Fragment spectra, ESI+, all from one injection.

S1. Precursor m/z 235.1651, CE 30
118.0865 (999, C5H12NO2+)
Result: The ion is C10H23N2O4+. Another ion of the same compound would help confirm this. Estimated probability 0.95.

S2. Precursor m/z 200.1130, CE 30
69.0341 (999, C4H5O+), 129.0548 (443, C6H9O3+ (H9NO3 lost)), 147.0649 (434, C6H11O4+ (2 H2O + NH3 lost)), 111.0443 (410, C6H7O2+ (H11NO4 lost)), 183.0866 (373, C6H15O6+ (NH3 lost)), 83.0497 (274, C5H7O+), 87.0446 (221, C4H7O2+), 85.0289 (192, C4H5O2+), 189.9177 (148), 184.9644 (140), 64.0144 (132), 160.9357 (130)
Result: [M+NH4]+ of C6H14O6. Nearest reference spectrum Mannitol, OCC(O)C(O)C(O)C(O)CO; the fit is partial, so an isomer is as likely. Class: Organic oxygen compounds > Organooxygen compounds.

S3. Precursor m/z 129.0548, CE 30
83.0497 (999, C5H7O+ (CH2O2 lost)), 69.0342 (958, C4H5O+ (C2H4O2 lost)), 85.0290 (767, C4H5O2+ (C2H4O lost)), 55.0550 (648, C4H7+ (C2H2O3 lost)), 55.0186 (640, C3H3O+ (C3H6O2 lost)), 57.0342 (430, C3H5O+ (C3H4O2 lost)), 111.0444 (308, C6H7O2+ (H2O lost)), 99.0445 (190, C5H7O2+ (CH2O lost)), 61.0291 (178, C2H5O2+ (C4H4O lost)), 71.0498 (165, C4H7O+ (C2H2O2 lost)), 129.0548 (135, C6H9O3+ precursor), 53.0393 (115, C4H5+ (C2H4O3 lost)), 81.0341 (81, C5H5O+ (CH4O2 lost)), 65.0392 (67, C5H5+ (CH2O2 + H2O lost)), 73.0290 (60, C3H5O2+ (C3H4O lost)), 71.0135 (58, C3H3O2+ (C3H6O lost)), 67.0550 (51, C5H7+ (CH2O3 lost)), 83.0134 (26)
Result: The ion is C6H9O3+. Possibly formed in the source. Estimated probability 1.00. Co-elutes with S2, which gives this ion as a fragment: possibly formed in the source.

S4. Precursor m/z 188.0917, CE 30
188.0918 (999, C8H14NO4+ precursor), 146.0813 (425, C6H12NO3+ (C2H2O lost)), 83.0498 (347, C5H7O+), 111.0445 (273, C6H7O2+ (C2H7NO2 lost)), 129.0547 (273, C6H9O3+ (C2H5NO lost)), 60.0451 (266, C2H6NO+), 69.0342 (248, C4H5O+), 57.0342 (185, C3H5O+), 146.0599 (128), 110.0604 (122, C6H8NO+ (C2H6O3 lost)), 85.0290 (121, C4H5O2+), 128.0707 (102, C6H10NO2+ (C2H4O2 lost)), 61.0291 (93, C2H5O2+), 81.0341 (74, C5H5O+), 88.0221 (68), 103.0395 (62, C4H7O3+ (C4H7NO lost)), 170.0812 (59, C8H12NO3+ (H2O lost)), 55.0550 (49, C4H7+), 152.0706 (47, C8H10NO2+ (2 H2O lost)), 82.0658 (42, C5H8N+), 83.0861 (41, C6H11+), 99.0447 (37, C5H7O2+ (C3H7NO2 lost)), 73.0290 (37, C3H5O2+), 72.0449 (36, C3H6NO+), 144.0813 (35), 91.0397 (35, C3H7O3+ (C5H7NO lost)), 98.0603 (34, C5H8NO+ (C3H6O3 lost)), 75.0627 (33)
Result: The ion is C8H14NO4+. Estimated probability 0.99.

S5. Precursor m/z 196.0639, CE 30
196.0637 (999, C6H14NO4S+ precursor), 100.0761 (145, C5H10NO+ (CH4O3S lost)), 114.0915 (63, C6H12NO+ (H2O3S lost)), 152.0376 (30, C4H10NO3S+ (C2H4O lost)), 70.0657 (23, C4H8N+), 108.0117 (18, C2H6NO2S+ (C4H8O2 lost)), 84.0812 (9, C5H10N+), 134.0271 (8, C4H8NO2S+ (C2H6O2 lost)), 164.0790 (6), 188.9009 (6), 67.0594 (6), 56.9755 (6), 72.8930 (6)
Result: Level 3: C6H13NO4S | [M+H]+ | MES or isomer | O=S(=O)(O)CCN1CCOCC1. Compound class: Organoheterocyclic compounds > Oxazinanes.

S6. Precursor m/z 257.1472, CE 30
140.0681 (999, C5H11NNaO2+), 74.0970 (65, C4H12N+), 257.1469 (61, C10H22N2NaO4+ precursor)
Result: The ion is C10H22N2NaO4+. Likely class: Carboxylic acids and derivatives. Estimated probability 0.96.

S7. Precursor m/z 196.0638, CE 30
196.0635 (999, C6H14NO4S+ precursor), 100.0760 (110, C5H10NO+ (CH4O3S lost)), 114.0914 (44, C6H12NO+ (H2O3S lost)), 118.0863 (25), 152.0375 (19, C4H10NO3S+ (C2H4O lost)), 58.0657 (13), 108.0115 (13, C2H6NO2S+ (C4H8O2 lost)), 70.0656 (7, C4H8N+)
Result: [M+H]+ of C6H13NO4S. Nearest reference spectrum MES, O=S(=O)(O)CCN1CCOCC1; the fit is partial, so an isomer is as likely. Compound class: Organoheterocyclic compounds > Oxazinanes.

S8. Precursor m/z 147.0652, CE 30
69.0341 (999, C4H5O+ (C2H6O3 lost)), 101.0171 (246), 85.0289 (229, C4H5O2+ (C2H6O2 lost)), 83.0496 (214, C5H7O+ (CH2O2 + H2O lost)), 57.0342 (75, C3H5O+ (C3H6O3 lost)), 123.9644 (71), 55.0549 (70, C4H7+ (C2H4O4 lost)), 81.0340 (61, C5H5O+ (CH6O3 lost)), 111.0443 (58, C6H7O2+ (2 H2O lost)), 71.0497 (55, C4H7O+ (C2H4O3 lost)), 147.0643 (47, C6H11O4+ precursor), 53.0393 (36), 61.0291 (34), 64.9278 (33), 87.0445 (32), 73.0288 (28), 103.0392 (27), 72.9180 (24), 72.9471 (21)
Result: The ion is C6H11O4+. Likely class: Organooxygen compounds. Estimated probability 1.00.
